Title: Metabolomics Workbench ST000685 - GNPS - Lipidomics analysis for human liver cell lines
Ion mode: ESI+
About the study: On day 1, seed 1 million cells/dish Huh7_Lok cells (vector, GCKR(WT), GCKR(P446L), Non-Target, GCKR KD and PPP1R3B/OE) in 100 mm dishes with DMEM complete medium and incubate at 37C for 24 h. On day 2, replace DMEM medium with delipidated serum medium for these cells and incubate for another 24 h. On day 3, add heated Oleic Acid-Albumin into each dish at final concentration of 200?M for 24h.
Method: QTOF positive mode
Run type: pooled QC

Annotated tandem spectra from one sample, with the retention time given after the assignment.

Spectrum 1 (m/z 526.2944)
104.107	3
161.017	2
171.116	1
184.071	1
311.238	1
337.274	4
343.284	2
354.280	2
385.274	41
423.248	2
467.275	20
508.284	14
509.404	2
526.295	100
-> Level 3: LPE 22:6 | C27H44NO7P | [M+H]+. The chain is known only by its carbons and double bonds. RT 1.3 min.
Peaks: 337.274: C21H37O3+; 343.284: C20H39O4+; 354.280: C24H36NO+; 385.274: C25H37O3+; 508.284: C27H43NO6P+ (H2O lost); 526.295: C27H45NO7P+ (precursor)

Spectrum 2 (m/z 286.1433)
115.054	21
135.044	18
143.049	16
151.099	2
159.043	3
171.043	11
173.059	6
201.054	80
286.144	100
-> Neutral formula C17H19NO3 ([M+H]+); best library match Piperine, SMILES O=C(C=CC=Cc1ccc2c(c1)OCO2)N1CCCCC1. Class: Alkaloids and derivatives. RT 0.6 min.
Peaks: 115.054: C9H7+; 135.044: C8H7O2+; 143.049: C10H7O+; 159.043: C10H7O2+; 171.043: C11H7O2+; 173.059: C11H9O2+ (*C=CC=Cc1ccc2c(c1)OCO2); 201.054: C12H9O3+ (*C(=O)C=CC=Cc1ccc2c(c1)OCO2); 286.144: C17H20NO3+ (precursor)

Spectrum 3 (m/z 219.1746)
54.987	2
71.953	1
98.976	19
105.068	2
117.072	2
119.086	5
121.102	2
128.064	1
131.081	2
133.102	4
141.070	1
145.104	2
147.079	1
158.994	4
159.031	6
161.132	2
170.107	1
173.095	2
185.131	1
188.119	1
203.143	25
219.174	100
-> The ion is C15H23O+. RT 4.1 min.
Peaks: 105.068: C8H9+; 119.086: C9H11+; 121.102: C9H13+ (C6H10O lost); 133.102: C10H13+ (C5H10O lost); 161.132: C12H17+ (C3H6O lost); 185.131: C14H17+ (CH6O lost); 203.143: C14H19O+ (CH4 lost); 219.174: C15H23O+ (precursor)
Chance of each structure for C15H24O2 [M+H-H2O]+: 3,5-Di-tert-butyl-4-hydroxybenzyl alcohol, CC(C)(C)c1cc(CO)cc(C(C)(C)C)c1O (30%); not listed (70%)

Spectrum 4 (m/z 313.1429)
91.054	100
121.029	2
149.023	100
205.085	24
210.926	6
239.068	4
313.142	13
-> [M+H]+ of C19H20O4: Benzyl butyl phthalate, CCCCOC(=O)c1ccccc1C(=O)OCc1ccccc1, or an isomer much like it. Class: Benzene and substituted derivatives. RT 0.1 min.
Peaks: 91.054: C7H7+; 149.023: C8H5O3+; 205.085: C12H13O3+; 313.142: C19H21O4+ (precursor)
Chance of each structure for C19H20O4 [M+H]+: Benzyl butyl phthalate, CCCCOC(=O)c1ccccc1C(=O)OCc1ccccc1 (45%); not listed (55%)

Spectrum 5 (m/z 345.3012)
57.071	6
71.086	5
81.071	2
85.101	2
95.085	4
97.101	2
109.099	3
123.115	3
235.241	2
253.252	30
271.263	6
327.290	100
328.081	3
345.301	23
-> The ion is C20H41O4+. Class: Glycerolipids. RT 3.1 min.
Peaks: 57.071: C4H9+; 71.086: C5H11+; 95.085: C7H11+; 253.252: C17H33O+ (C3H8O3 lost); 271.263: C17H35O2+ (C3H6O2 lost); 327.290: C20H39O3+ (H2O lost); 345.301: C20H41O4+ (precursor)

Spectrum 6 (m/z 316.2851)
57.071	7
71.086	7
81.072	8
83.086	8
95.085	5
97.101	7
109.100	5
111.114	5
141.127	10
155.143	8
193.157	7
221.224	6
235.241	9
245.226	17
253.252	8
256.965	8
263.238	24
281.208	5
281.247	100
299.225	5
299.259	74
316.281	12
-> The ion is C18H38NO3+. Class: Fatty Acyls. RT 1.1 min.
Peaks: 57.071: C4H9+; 71.086: C5H11+; 83.086: C6H11+; 95.085: C7H11+; 97.101: C7H13+; 109.100: C8H13+; 141.127: C9H17O+; 155.143: C10H19O+; 221.224: C16H29+ (C2H9NO3 lost); 235.241: C17H31+ (CH7NO3 lost); 245.226: C18H29+ (H9NO3 lost); 253.252: C17H33O+ (CH5NO2 lost); 263.238: C18H31O+ (2 H2O + NH3 lost); 281.247: C18H33O2+ (H2O + NH3 lost); 299.259: C18H35O3+ (NH3 lost); 316.281: C18H38NO3+ (precursor)

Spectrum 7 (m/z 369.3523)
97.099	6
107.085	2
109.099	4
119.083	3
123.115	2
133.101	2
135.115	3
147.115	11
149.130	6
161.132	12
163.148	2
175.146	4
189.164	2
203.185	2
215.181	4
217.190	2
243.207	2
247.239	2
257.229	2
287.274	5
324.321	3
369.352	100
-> The ion is C27H45+. Class: Steroids and steroid derivatives. RT 3.0 min.
Peaks: 107.085: C8H11+; 123.115: C9H15+; 133.101: C10H13+; 147.115: C11H15+; 161.132: C12H17+; 163.148: C12H19+; 175.146: C13H19+; 189.164: C14H21+; 215.181: C16H23+; 247.239: C18H31+; 287.274: C21H35+ (C6H10 lost); 369.352: C27H45+ (precursor)
Chance of each structure: CC(C)CCCC(C)C1CCC2C3CC(O)C4=CCCCC4(C)C3CCC12C as [M+H-H2O]+ (5%); 9,10-seco-5,7,10(19)-cholestatriene, C=C1CCCCC1=CC=C1CCCC2(C)C1CCC2C(C)CCCC(C)C as [M+H]+ (5%); not listed (90%)

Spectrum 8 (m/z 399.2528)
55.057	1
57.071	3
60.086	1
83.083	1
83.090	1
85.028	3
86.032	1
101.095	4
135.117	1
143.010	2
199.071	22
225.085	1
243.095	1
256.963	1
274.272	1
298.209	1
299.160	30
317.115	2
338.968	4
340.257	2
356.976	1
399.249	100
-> Tri(butoxyethyl)phosphate, C18H39O7P, [M+H]+, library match (level 2). SMILES CCCCOCCOP(=O)(OCCOCCCC)OCCOCCCC. Compound class: Organic phosphoric acids and derivatives. RT 1.2 min.
Peaks: 57.071: C4H9+ (*CCCC); 101.095: C6H13O+ (*CCOCCCC); 143.010: C2H8O5P+; 199.071: C6H16O5P+; 299.160: C12H28O6P+ (*OP(=O)(OCCOCCCC)OCCOCCCC); 399.249: C18H40O7P+ (precursor)

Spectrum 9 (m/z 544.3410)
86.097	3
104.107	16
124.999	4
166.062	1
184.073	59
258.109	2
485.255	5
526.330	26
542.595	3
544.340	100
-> Lipid: LPC 20:4 (C28H50NO7P, [M+H]+). The chain is known only by its carbons and double bonds. RT 1.3 min.
Peaks: 86.097: C5H12N+; 104.107: C5H14NO+; 124.999: C2H6O4P+; 184.073: C5H15NO4P+; 526.330: C28H49NO6P+ (H2O lost); 544.340: C28H51NO7P+ (precursor)

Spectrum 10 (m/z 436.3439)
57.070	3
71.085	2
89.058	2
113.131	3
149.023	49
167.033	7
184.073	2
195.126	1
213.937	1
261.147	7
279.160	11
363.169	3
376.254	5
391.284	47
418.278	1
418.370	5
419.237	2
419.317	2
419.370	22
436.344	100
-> Likely formula C26H42O4 ([M+NH4]+, ion C26H46NO4+). Class: Benzene and substituted derivatives. RT 3.6 min.
Peaks: 57.070: C4H9+; 113.131: C8H17+; 149.023: C8H5O3+; 167.033: C8H7O4+; 279.160: C16H23O4+; 391.284: C24H39O4+ (C2H7N lost); 436.344: C26H46NO4+ (precursor)

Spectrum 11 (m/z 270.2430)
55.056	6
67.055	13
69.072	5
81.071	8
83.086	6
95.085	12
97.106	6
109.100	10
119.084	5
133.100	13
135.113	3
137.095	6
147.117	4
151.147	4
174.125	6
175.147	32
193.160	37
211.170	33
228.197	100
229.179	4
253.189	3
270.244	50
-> The ion is C16H32NO2+. RT 3.0 min.
Peaks: 55.056: C4H7+; 67.055: C5H7+; 81.071: C6H9+; 83.086: C6H11+; 95.085: C7H11+; 109.100: C8H13+; 119.084: C9H11+; 133.100: C10H13+; 137.095: C9H13O+; 147.117: C11H15+; 175.147: C13H19+ (C3H13NO2 lost); 193.160: C13H21O+ (C3H11NO lost); 211.170: C13H23O2+ (C3H9N lost); 228.197: C13H26NO2+ (C3H6 lost); 270.244: C16H32NO2+ (precursor)

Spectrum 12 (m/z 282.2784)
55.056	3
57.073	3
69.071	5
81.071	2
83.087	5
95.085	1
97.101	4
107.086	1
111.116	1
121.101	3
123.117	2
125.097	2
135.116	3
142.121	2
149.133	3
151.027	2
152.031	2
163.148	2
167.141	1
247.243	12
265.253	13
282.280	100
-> Lipid FA 18:1 amide (C18H35NO, [M+H]+); chains and positions are not fixed. RT 2.7 min.
Peaks: 69.071: C5H9+; 83.087: C6H11+; 95.085: C7H11+; 97.101: C7H13+; 107.086: C8H11+; 111.116: C8H15+; 121.101: C9H13+; 123.117: C9H15+; 125.097: C8H13O+; 135.116: C10H15+; 142.121: C8H16NO+; 149.133: C11H17+; 167.141: C11H19O+; 247.243: C18H31+ (H2O + NH3 lost); 265.253: C18H33O+ (NH3 lost); 282.280: C18H36NO+ (precursor)

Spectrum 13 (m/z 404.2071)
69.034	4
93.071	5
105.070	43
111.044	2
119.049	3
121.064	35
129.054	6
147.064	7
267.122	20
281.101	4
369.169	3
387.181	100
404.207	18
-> Likely formula C22H26O6 ([M+NH4]+, ion C22H30NO6+). RT 0.5 min.
Peaks: 93.071: C7H9+; 105.070: C8H9+; 121.064: C8H9O+; 129.054: C6H9O3+; 147.064: C6H11O4+; 267.122: C14H19O5+; 387.181: C22H27O6+ (NH3 lost); 404.207: C22H30NO6+ (precursor)
Chance of each structure for C22H26O6 [M+NH4]+: Cc1ccc(C2OC3COC(c4ccc(C)cc4)OC3C(C(O)CO)O2)cc1 (47%); Cc1cccc(C2OC3COC(c4cccc(C)c4)OC3C(C(O)CO)O2)c1 (6%); Cc1ccccc1C1OC2COC(c3ccccc3C)OC2C(C(O)CO)O1 (5%); Cc1ccc(C2OCC(C3OC(c4ccc(C)cc4)OC3C(O)CO)O2)cc1 (4%); not listed (38%)

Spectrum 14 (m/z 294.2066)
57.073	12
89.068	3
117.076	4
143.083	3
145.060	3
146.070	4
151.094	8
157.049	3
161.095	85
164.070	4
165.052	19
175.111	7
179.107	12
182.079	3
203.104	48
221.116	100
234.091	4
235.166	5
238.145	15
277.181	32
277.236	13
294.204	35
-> The ion is C17H28NO3+. RT 1.0 min.
Peaks: 161.095: C11H13O+; 164.070: C9H10NO2+; 175.111: C12H15O+; 179.107: C11H15O2+; 221.116: C13H17O3+ (C4H11N lost); 238.145: C13H20NO3+ (C4H8 lost); 277.181: C17H25O3+ (NH3 lost); 294.204: C17H28NO3+ (precursor)

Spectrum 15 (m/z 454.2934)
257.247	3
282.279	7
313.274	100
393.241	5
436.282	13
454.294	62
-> Lipid: LPE 16:0 (C21H44NO7P, [M+H]+). RT 1.6 min.
Peaks: 282.279: C18H36NO+; 313.274: C19H37O3+; 393.241: C19H38O6P+ (C2H7NO lost); 436.282: C21H43NO6P+ (H2O lost); 454.294: C21H45NO7P+ (precursor)

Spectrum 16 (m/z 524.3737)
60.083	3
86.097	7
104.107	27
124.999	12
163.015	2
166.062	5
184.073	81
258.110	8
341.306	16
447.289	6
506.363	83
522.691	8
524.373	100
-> Lipid: LPC 18:0 (C26H54NO7P, [M+H]+). RT 2.4 min.
Peaks: 86.097: C5H12N+; 104.107: C5H14NO+; 124.999: C2H6O4P+; 166.062: C5H13NO3P+; 184.073: C5H15NO4P+; 341.306: C21H41O3+; 447.289: C23H44O6P+ (C3H11NO lost); 506.363: C26H53NO6P+ (H2O lost); 524.373: C26H55NO7P+ (precursor)

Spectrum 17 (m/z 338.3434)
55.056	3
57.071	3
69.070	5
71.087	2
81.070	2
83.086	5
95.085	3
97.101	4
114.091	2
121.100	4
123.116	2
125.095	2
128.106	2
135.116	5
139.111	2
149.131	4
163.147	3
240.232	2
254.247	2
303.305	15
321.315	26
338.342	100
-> FA 22:1 amide, C22H43NO, [M+H]+ (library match). Compound class: fatty acid amide. RT 4.5 min.
Peaks: 57.071: C4H9+; 69.070: C5H9+; 71.087: C5H11+; 81.070: C6H9+; 83.086: C6H11+; 95.085: C7H11+; 97.101: C7H13+; 114.091: C6H12NO+; 121.100: C9H13+; 123.116: C9H15+; 125.095: C8H13O+; 128.106: C7H14NO+; 135.116: C10H15+; 139.111: C9H15O+; 149.131: C11H17+; 163.147: C12H19+; 240.232: C15H30NO+ (C7H14 lost); 254.247: C16H32NO+ (C6H12 lost); 303.305: C22H39+ (H2O + NH3 lost); 321.315: C22H41O+ (NH3 lost); 338.342: C22H44NO+ (precursor)

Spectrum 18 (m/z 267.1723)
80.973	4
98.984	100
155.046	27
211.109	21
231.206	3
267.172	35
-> Best structure, with high confidence: Tributyl phosphate, CCCCOP(=O)(OCCCC)OCCCC (C12H27O4P, [M+H]+). Class: Organic phosphoric acids and derivatives. RT 1.1 min.
Peaks: 98.984: H4O4P+; 155.046: C4H12O4P+; 211.109: C8H20O4P+ (*OP(=O)(OCCCC)OCCCC); 267.172: C12H28O4P+ (precursor)
Chance of each structure for C12H27O4P [M+H]+: Tributyl phosphate, CCCCOP(=O)(OCCCC)OCCCC (92%); not listed (8%)

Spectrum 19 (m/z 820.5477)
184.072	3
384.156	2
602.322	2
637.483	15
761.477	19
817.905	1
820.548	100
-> Likely formula C44H80NO9P ([M+Na]+, ion C44H80NNaO9P+). Class: Glycerophospholipids. RT 4.6 min.
Peaks: 761.477: C41H71NaO9P+ (C3H9N lost); 820.548: C44H80NNaO9P+ (precursor)

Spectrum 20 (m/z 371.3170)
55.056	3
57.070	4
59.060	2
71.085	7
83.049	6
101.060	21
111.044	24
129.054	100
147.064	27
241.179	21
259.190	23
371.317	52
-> Likely formula C22H42O4 ([M+H]+, ion C22H43O4+). Class: Fatty Acyls. RT 4.2 min.
Peaks: 71.085: C5H11+; 83.049: C5H7O+; 101.060: C5H9O2+; 111.044: C6H7O2+; 129.054: C6H9O3+; 147.064: C6H11O4+; 241.179: C14H25O3+; 259.190: C14H27O4+; 371.317: C22H43O4+ (precursor)
Chance of each structure for C22H42O4 [M+H]+: Di(2-ethylhexyl) adipate, CCCCC(CC)COC(=O)CCCCC(=O)OCC(CC)CCCC (30%); Dioctyl adipate, CCCCCCCCOC(=O)CCCCC(=O)OCCCCCCCC (12%); bis(6-methylheptyl) hexanedioate, CC(C)CCCCCOC(=O)CCCCC(=O)OCCCCCC(C)C (4%); not listed (54%)

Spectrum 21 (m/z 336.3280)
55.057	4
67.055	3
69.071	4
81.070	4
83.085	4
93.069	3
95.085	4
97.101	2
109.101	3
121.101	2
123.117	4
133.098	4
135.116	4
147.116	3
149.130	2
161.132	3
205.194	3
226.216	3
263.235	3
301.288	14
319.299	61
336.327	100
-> The ion is C22H42NO+. RT 3.8 min.
Peaks: 67.055: C5H7+; 69.071: C5H9+; 81.070: C6H9+; 83.085: C6H11+; 93.069: C7H9+; 95.085: C7H11+; 109.101: C8H13+; 123.117: C9H15+; 135.116: C10H15+; 147.116: C11H15+; 161.132: C12H17+; 205.194: C15H25+; 226.216: C14H28NO+; 263.235: C18H31O+ (C4H11N lost); 301.288: C22H37+ (H2O + NH3 lost); 319.299: C22H39O+ (NH3 lost); 336.327: C22H42NO+ (precursor)
